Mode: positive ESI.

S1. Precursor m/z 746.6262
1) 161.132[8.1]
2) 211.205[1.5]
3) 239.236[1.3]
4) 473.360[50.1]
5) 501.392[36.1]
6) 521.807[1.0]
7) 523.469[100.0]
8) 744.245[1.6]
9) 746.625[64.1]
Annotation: C46H84NO6+; most likely C46H80O6 as [M+NH4]+. No structure assigned. Class: Glycerolipids. Elutes at 9.2 min.
Fragment ions: 161.132: C12H17+; 473.360: C30H49O4+; 501.392: C32H53O4+; 523.469: C33H63O4+; 746.625: C46H84NO6+ precursor
Structure candidates for C46H80O6 [M+NH4]+, most likely first: CCCCCCCCCCCCCCCC(=O)OCC(COC(=O)CCCCCCCCCCCCC)OC(=O)C(C)c1ccc(CC(C)C)cc1 (in silico), p=15%; CCCCCCCCCCCCCCCC(=O)OCC(COC(=O)C(C)c1ccc(CC(C)C)cc1)OC(=O)CCCCCCCCCCCCC (in silico), p=4%; not listed, p=81%

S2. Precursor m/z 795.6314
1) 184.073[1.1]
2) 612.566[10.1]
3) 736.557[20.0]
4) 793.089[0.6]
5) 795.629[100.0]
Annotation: C44H89N2NaO6P+; most likely C44H89N2O6P as [M+Na]+. No structure assigned. Class: Sphingolipids. Elutes at 7.7 min.
Fragment ions: 736.557: C41H80NNaO6P+ (C3H9N lost); 795.629: C44H89N2NaO6P+ precursor

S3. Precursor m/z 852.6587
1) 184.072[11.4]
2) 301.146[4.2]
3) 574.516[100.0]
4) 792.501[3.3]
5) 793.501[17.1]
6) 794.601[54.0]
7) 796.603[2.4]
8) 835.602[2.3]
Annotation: Not annotated. Elutes at 7.2 min.

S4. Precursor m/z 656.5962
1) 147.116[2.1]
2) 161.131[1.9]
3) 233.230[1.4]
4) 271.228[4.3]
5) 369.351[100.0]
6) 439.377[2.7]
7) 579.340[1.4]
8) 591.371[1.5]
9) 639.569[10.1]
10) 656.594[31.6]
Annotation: Ion formula probably C43H78NO3+. Class: Steroids and steroid derivatives. Elutes at 9.5 min.
Fragment ions: 271.228: C16H31O3+; 369.351: C27H45+; 639.569: C43H75O3+ (NH3 lost); 656.594: C43H78NO3+ precursor

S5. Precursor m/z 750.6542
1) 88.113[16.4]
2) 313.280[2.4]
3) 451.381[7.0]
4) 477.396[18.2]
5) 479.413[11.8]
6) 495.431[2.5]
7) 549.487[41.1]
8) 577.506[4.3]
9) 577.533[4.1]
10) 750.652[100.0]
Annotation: Ion formula C46H88NO6+; adduct and structure open. Elutes at 9.6 min.
Fragment ions: 477.396: C30H53O4+; 549.487: C35H65O4+; 577.506: C36H67NO4+•; 750.652: C46H88NO6+ precursor

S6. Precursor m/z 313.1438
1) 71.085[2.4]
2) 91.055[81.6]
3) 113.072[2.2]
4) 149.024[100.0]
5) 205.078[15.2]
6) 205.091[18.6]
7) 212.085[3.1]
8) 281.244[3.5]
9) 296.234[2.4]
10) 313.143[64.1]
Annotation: [M+H]+ of C19H20O4: Benzyl butyl phthalate, CCCCOC(=O)c1ccccc1C(=O)OCc1ccccc1, or an isomer much like it. Class: Benzene and substituted derivatives. Elutes at 8.4 min.
Fragment ions: 91.055: C7H7+; 149.024: C8H5O3+; 313.143: C19H21O4+ precursor
Structure candidates for C19H20O4 [M+H]+, most likely first: Benzyl butyl phthalate, CCCCOC(=O)c1ccccc1C(=O)OCc1ccccc1, p=41%; not listed, p=59%

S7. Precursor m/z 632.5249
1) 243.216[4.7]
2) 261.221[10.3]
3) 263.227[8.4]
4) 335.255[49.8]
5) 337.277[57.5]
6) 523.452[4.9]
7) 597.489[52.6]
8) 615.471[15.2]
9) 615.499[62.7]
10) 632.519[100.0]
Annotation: Ion formula C39H70NO5+; adduct and structure open. Class: Glycerolipids. Elutes at 7.0 min.
Fragment ions: 261.221: C18H29O+; 335.255: C21H35O3+; 337.277: C24H35N+•; 523.452: C36H59O2+; 597.489: C39H65O4+ (H2O + NH3 lost); 615.499: C39H67O5+ (NH3 lost); 632.519: C39H70NO5+ precursor

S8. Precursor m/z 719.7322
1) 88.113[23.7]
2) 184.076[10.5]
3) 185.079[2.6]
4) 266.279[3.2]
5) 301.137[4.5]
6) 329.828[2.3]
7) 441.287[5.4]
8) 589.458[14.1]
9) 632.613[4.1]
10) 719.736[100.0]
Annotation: No annotation. Elutes at 8.7 min.

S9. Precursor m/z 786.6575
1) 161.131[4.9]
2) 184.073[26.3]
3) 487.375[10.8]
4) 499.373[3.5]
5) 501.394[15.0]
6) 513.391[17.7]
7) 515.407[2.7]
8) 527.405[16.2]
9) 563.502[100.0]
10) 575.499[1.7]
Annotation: Ion formula probably C49H88NO6+. Elutes at 9.5 min.
Fragment ions: 161.131: C12H17+; 184.073: C9H12O4+•; 487.375: C31H51O4+; 501.394: C32H53O4+; 513.391: C33H53O4+; 527.405: C34H55O4+; 563.502: C36H67O4+

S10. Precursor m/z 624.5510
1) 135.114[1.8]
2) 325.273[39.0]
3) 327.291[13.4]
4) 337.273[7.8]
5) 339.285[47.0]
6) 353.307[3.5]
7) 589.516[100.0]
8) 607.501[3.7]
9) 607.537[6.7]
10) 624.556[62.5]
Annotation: C38H74NO5+; most likely C38H70O5 as [M+NH4]+. No structure assigned. Class: Glycerolipids. Elutes at 7.8 min.
Fragment ions: 325.273: C20H37O3+; 327.291: C23H37N+•; 337.273: C21H37O3+; 589.516: C38H69O4+ (H2O + NH3 lost); 624.556: C38H74NO5+ precursor

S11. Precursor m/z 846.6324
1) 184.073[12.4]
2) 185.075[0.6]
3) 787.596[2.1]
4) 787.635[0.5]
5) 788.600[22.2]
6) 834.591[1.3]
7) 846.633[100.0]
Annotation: Level 3: PC O-42:7 | C50H88NO7P | [M+H]+. Only the total of carbons and double bonds is known. Elutes at 7.2 min.
Fragment ions: 184.073: C5H15NO4P+; 787.596: C48H84O6P+ (C2H5NO lost); 788.600: C47H83NO6P+ (C3H6O lost); 846.633: C50H89NO7P+ precursor

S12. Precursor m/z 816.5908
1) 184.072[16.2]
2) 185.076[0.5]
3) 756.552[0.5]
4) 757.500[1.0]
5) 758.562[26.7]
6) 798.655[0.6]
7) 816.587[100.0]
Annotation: Level 3: PC O-40:8 | C48H82NO7P | [M+H]+. Elutes at 6.7 min.
Fragment ions: 184.072: C5H15NO4P+; 758.562: C46H79O6P+•; 816.587: C48H83NO7P+ precursor

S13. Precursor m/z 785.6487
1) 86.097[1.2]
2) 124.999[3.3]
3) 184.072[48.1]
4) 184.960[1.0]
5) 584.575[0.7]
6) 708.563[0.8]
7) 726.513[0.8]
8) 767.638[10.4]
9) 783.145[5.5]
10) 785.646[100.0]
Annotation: sphingomyelin; SM 40:2;O2; C45H89N2O6P; [M+H]+. Elutes at 7.4 min.
Fragment ions: 124.999: C2H6O4P+; 184.072: C5H15NO4P+; 767.638: C45H88N2O5P+ (H2O lost); 785.646: C45H90N2O6P+ precursor

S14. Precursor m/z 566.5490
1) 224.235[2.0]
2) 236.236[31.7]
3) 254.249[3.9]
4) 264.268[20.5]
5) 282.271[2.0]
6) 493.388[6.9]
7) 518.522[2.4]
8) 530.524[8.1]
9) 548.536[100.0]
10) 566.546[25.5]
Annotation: C36H72NO3+; most likely C36H71NO3 as [M+H]+. No structure assigned. Class: Sphingolipids. Elutes at 7.5 min.
Fragment ions: 236.236: C16H30N+; 264.268: C18H34N+; 548.536: C36H70NO2+ (H2O lost); 566.546: C36H72NO3+ precursor

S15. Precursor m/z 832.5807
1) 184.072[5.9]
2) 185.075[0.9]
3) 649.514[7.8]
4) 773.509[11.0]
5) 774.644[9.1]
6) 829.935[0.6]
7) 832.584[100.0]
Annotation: C46H84NNaO8P+; most likely C46H84NO8P as [M+Na]+. No structure assigned. Class: Glycerophospholipids. Elutes at 7.7 min.
Fragment ions: 773.509: C43H75NaO8P+ (C3H9N lost); 832.584: C46H84NNaO8P+ precursor

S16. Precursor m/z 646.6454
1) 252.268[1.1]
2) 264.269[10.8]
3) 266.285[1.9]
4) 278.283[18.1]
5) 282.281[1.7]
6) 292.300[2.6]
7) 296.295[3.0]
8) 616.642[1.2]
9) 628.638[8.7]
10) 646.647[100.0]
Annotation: Ion formula C43H84NO2+; adduct and structure open. Class: Sphingolipids. Elutes at 9.1 min.
Fragment ions: 252.268: C17H34N+; 264.269: C18H34N+; 266.285: C18H36N+; 278.283: C19H36N+; 282.281: C18H36NO+; 292.300: C20H38N+; 296.295: C19H38NO+; 616.642: C42H82NO+ (CH2O lost); 628.638: C43H82NO+ (H2O lost); 646.647: C43H84NO2+ precursor

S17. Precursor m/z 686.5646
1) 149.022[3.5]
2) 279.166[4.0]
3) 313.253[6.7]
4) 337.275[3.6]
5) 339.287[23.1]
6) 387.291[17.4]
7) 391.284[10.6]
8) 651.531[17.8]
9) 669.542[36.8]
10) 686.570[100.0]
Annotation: C43H76NO5+; most likely C43H72O5 as [M+NH4]+. No structure assigned. Class: Glycerolipids. Elutes at 7.7 min.
Fragment ions: 313.253: C22H33O+; 339.287: C21H39O3+; 387.291: C25H39O3+; 391.284: C24H39O4+; 651.531: C43H71O4+ (H2O + NH3 lost); 669.542: C43H73O5+ (NH3 lost); 686.570: C43H76NO5+ precursor

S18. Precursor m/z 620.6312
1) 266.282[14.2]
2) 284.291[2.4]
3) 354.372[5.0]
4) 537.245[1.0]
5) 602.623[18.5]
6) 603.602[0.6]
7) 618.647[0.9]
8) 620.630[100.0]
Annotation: Ion formula C41H82NO2+; adduct and structure open. Class: Sphingolipids. Elutes at 8.8 min.
Fragment ions: 266.282: C18H36N+; 354.372: C23H48NO+; 602.623: C41H80NO+ (H2O lost); 620.630: C41H82NO2+ precursor

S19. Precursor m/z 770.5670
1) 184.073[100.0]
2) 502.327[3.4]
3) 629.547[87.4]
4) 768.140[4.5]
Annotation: Ion formula C43H81NO8P+; adduct and structure open. Class: Glycerophospholipids. Elutes at 7.3 min.
Fragment ions: 184.073: C5H15NO4P+; 629.547: C41H73O4+

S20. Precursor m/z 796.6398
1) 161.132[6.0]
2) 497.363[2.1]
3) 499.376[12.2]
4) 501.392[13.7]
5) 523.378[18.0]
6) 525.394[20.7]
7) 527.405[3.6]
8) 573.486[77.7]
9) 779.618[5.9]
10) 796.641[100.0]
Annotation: Ion formula probably C50H86NO6+. Elutes at 9.1 min.
Fragment ions: 161.132: C12H17+; 499.376: C32H51O4+; 501.392: C32H53O4+; 523.378: C34H51O4+; 525.394: C34H53O4+; 527.405: C34H55O4+; 573.486: C37H65O4+; 779.618: C50H83O6+ (NH3 lost); 796.641: C50H86NO6+ precursor

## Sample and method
Species: Homo sapiens
Material: serum
Method: positive mode QTOF
Treatment: subcutaneous leptin
Time: 12 months
Clinical group: fatty liver disease (NAFLD)
Study: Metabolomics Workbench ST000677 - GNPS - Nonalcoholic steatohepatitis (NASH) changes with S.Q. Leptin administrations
